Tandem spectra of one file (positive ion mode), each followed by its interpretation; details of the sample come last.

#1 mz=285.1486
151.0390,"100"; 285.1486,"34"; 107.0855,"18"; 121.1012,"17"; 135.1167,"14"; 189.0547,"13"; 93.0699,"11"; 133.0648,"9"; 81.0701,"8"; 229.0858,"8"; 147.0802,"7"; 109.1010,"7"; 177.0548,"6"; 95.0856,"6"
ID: Level 3: related to the [M+H-H2O]+ ion of 4-hydroxy-3-[(2E,6E)-4-hydroxy-3,7,11-trimethyldodeca-2,6,10-trienyl]benzoic acid, CC(C)=CCCC(C)=CCC(O)C(C)=CCc1cc(C(=O)O)ccc1O, with -C4H8 (-56.0626 Da). (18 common, 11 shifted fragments) That gives C18H21O3+. The formula is firmer than the structure. It comes off at 10.0 min.
Peak formulas, by exact mass: 81.0701 C6H9+; 93.0699 C7H9+; 95.0856 C7H11+; 107.0855 C8H11+; 109.1010 C8H13+; 121.1012 C9H13+; 133.0648 C9H9O+; 135.1167 C10H15+; 147.0802 C10H11O+; 151.0390 C8H7O3+; 177.0548 C10H9O3+; 189.0547 C11H9O3+ (loss of C7H12); 229.0858 C14H13O3+ (loss of C4H8); 285.1486 C18H21O3+ (precursor)

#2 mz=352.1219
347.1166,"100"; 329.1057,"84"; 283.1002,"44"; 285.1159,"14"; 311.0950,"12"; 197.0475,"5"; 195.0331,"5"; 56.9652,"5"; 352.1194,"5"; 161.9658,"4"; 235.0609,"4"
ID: No confident match or formula. It comes off at 10.0 min.

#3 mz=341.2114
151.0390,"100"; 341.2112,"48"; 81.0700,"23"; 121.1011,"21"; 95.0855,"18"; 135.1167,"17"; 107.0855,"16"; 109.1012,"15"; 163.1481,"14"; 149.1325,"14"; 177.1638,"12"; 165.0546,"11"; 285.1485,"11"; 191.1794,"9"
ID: Level 2: 4-hydroxy-3-[(2E,6E)-4-hydroxy-3,7,11-trimethyldodeca-2,6,10-trienyl]benzoic acid | C22H30O4 | [M+H-H2O]+ | CC(C)=CCCC(C)=CCC(O)C(C)=CCc1cc(C(=O)O)ccc1O. (Prenol lipids). It comes off at 10.0 min.
Peak formulas, by exact mass: 81.0700 C6H9+; 95.0855 C7H11+; 107.0855 C8H11+; 109.1012 C8H13+; 121.1011 C9H13+; 135.1167 C10H15+; 149.1325 C11H17+; 151.0390 C8H7O3+; 163.1481 C12H19+; 165.0546 C9H9O3+; 177.1638 C13H21+; 191.1794 C14H23+; 285.1485 C18H21O3+ (loss of C4H8); 341.2112 C22H29O3+ (precursor)

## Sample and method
Mass spectrometer: Q Exactive
Preparation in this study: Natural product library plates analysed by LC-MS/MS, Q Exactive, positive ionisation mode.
Material: natural product library plate
Method: Q Exactive, positive mode
Study: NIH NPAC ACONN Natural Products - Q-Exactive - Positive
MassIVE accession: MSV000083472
